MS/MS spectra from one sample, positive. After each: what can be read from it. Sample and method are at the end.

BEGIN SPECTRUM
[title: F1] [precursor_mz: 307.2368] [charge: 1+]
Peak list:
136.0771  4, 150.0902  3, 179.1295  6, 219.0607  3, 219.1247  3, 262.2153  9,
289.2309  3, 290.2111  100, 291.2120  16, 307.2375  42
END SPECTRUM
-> Ion formula C18H31N2O2+; adduct and structure open. Elutes at 3.7 min.
Fragment ions: 307.2375: C18H31N2O2+ precursor | 290.2111: C18H28NO2+ | 262.2153: C17H28NO+ | 136.0771: C8H10NO+

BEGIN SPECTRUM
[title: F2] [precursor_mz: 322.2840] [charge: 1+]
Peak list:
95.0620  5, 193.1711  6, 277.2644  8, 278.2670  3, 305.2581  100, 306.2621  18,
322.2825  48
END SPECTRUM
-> Likely formula C19H35N3O ([M+H]+, ion C19H36N3O+). Elutes at 4.6 min.
Fragment ions: 322.2825: C19H36N3O+ precursor | 305.2581: C19H33N2O+ | 277.2644: C18H33N2+ | 193.1711: C12H21N2+ | 95.0620: C5H7N2+

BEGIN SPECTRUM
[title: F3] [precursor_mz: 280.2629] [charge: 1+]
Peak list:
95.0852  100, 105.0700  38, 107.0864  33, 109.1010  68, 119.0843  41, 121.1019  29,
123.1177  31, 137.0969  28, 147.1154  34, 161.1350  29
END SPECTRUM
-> Ion formula C18H34NO+; adduct and structure open. Elutes at 5.3 min.
Fragment ions: 137.0969: C9H13O+ | 123.1177: C9H15+ | 121.1019: C9H13+ | 109.1010: C8H13+ | 107.0864: C8H11+ | 105.0700: C8H9+ | 95.0852: C7H11+

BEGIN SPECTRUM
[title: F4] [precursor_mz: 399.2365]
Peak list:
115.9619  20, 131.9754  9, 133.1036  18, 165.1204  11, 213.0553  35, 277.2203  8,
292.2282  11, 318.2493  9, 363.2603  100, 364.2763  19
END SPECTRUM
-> Unknown. Elutes at 5.5 min.

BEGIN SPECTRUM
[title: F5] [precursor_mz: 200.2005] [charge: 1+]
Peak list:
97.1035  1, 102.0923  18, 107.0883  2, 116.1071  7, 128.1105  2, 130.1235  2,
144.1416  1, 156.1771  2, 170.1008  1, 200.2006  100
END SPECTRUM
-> Likely formula C12H25NO ([M+H]+, ion C12H26NO+). Likely class: Fatty Acyls. Elutes at 5.8 min.
Candidates for C12H25NO [M+H]+, with the chance of each: N,N-Dimethyldecanamide, CCCCCCCCCC(=O)N(C)C (0.29) | Dodecanamide, CCCCCCCCCCCC(N)=O (0.07) | something else (0.64)
Fragment ions: 200.2006: C12H26NO+ precursor | 130.1235: C7H16NO+ | 116.1071: C6H14NO+ | 102.0923: C5H12NO+

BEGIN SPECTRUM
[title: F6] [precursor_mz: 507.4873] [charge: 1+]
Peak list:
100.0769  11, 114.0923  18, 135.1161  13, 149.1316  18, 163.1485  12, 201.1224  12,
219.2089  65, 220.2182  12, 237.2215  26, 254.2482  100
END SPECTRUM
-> Ion formula C32H63N2O2+; adduct and structure open. Elutes at 6.7 min.
Fragment ions: 254.2482: C16H32NO+ | 237.2215: C16H29O+ | 219.2089: C11H27N2O2+ | 163.1485: C12H19+ | 149.1316: C11H17+ | 135.1161: C10H15+ | 114.0923: C6H12NO+ | 100.0769: C5H10NO+

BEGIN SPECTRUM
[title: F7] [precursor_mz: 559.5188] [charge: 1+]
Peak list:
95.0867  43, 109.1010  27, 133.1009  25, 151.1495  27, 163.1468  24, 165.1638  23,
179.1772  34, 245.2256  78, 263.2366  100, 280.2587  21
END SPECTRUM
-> Ion formula C36H67N2O2+; adduct and structure open. Elutes at 6.9 min.
Fragment ions: 263.2366: C18H31O+ | 245.2256: C18H29+ | 165.1638: C12H21+ | 151.1495: C11H19+ | 133.1009: C10H13+ | 109.1010: C8H13+ | 95.0867: C7H11+

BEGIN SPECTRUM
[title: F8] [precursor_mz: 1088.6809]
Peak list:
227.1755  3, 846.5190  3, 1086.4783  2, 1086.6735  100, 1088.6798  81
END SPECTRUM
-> Unknown. Elutes at 7.3 min.

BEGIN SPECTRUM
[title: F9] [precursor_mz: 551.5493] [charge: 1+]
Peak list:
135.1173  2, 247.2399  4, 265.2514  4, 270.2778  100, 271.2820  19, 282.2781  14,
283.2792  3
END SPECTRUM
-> Ion formula C35H71N2O2+; adduct and structure open. Elutes at 7.4 min.
Fragment ions: 282.2781: C18H36NO+ | 270.2778: C17H36NO+ | 247.2399: C13H31N2O2+

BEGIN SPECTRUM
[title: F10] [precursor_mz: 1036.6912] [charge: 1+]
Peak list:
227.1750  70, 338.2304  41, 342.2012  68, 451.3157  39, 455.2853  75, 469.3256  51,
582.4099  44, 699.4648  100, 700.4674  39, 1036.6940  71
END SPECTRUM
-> Likely formula C53H93N7O13 ([M+H]+, ion C53H94N7O13+). Likely class: Peptidomimetics. Elutes at 7.7 min.
Fragment ions: 1036.6940: C53H94N7O13+ precursor | 227.1750: C12H23N2O2+

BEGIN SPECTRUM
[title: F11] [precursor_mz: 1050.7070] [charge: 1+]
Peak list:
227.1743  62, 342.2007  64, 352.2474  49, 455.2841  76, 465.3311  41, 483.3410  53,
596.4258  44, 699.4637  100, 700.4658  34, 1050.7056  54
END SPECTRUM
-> Likely formula C54H95N7O13 ([M+H]+, ion C54H96N7O13+). Elutes at 7.9 min.

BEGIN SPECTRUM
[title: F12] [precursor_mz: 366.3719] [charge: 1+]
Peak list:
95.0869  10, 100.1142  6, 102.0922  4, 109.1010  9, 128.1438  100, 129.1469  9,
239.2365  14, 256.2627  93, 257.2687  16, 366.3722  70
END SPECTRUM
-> Ion formula C24H48NO+; adduct and structure open. Elutes at 8.6 min.
Fragment ions: 366.3722: C24H48NO+ precursor | 256.2627: C16H34NO+ | 239.2365: C16H31O+ | 128.1438: C8H18N+ | 109.1010: C8H13+ | 102.0922: C5H12NO+ | 95.0869: C7H11+

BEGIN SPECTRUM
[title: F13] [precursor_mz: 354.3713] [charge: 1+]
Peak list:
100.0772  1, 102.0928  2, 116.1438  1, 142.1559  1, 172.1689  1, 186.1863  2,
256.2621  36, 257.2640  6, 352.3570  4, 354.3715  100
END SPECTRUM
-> Likely formula C23H47NO ([M+H]+, ion C23H48NO+). Likely class: Fatty Acyls. Elutes at 8.7 min.
Candidates for C23H47NO [M+H]+, with the chance of each: N-heptylhexadecanamide, CCCCCCCCCCCCCCCC(=O)NCCCCCCC (0.49) | something else (0.51)
Fragment ions: 354.3715: C23H48NO+ precursor | 256.2621: C16H34NO+ | 186.1863: C11H24NO+ | 102.0928: C5H12NO+

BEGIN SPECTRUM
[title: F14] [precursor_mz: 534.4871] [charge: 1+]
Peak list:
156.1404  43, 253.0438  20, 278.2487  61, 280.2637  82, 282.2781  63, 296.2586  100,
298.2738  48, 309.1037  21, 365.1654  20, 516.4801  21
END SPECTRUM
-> Best ion formula, uncertain: C34H64NO3+. Elutes at 8.9 min.
Fragment ions: 516.4801: C34H62NO2+ | 298.2738: C18H36NO2+ | 296.2586: C18H34NO2+ | 282.2781: C18H36NO+ | 280.2637: C18H34NO+ | 278.2487: C18H32NO+

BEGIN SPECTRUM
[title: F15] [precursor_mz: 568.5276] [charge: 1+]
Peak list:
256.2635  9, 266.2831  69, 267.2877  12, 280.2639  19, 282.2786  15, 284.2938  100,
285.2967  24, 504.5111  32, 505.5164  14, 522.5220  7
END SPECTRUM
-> Likely formula C35H69NO4 ([M+H]+, ion C35H70NO4+). Elutes at 9.1 min.
Fragment ions: 522.5220: C34H68NO2+ | 504.5111: C34H66NO+ | 284.2938: C18H38NO+ | 282.2786: C18H36NO+ | 280.2639: C18H34NO+ | 266.2831: C18H36N+ | 256.2635: C16H34NO+

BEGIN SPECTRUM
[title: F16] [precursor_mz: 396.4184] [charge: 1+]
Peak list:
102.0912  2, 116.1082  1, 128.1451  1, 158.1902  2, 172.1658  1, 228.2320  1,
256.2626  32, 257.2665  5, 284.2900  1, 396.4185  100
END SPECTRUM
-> Likely formula C26H53NO ([M+H]+, ion C26H54NO+). Likely class: Fatty Acyls. Elutes at 9.4 min.
Candidates for C26H53NO [M+H]+, with the chance of each: N-decylhexadecanamide, CCCCCCCCCCCCCCCC(=O)NCCCCCCCCCC (0.48) | CCCCCCCCCCNC(=O)CCCCCCCCCCCCC(C)C (in silico) (0.03) | something else (0.49)
Fragment ions: 256.2626: C16H34NO+ | 158.1902: C10H24N+ | 102.0912: C5H12NO+

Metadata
Sample origin: Bacillus subtilis
Instrument: maXis
Run type: standard
Strain: EA-CB0015
Project: Morphotypes of Bacillus subtilis EA-CB0015
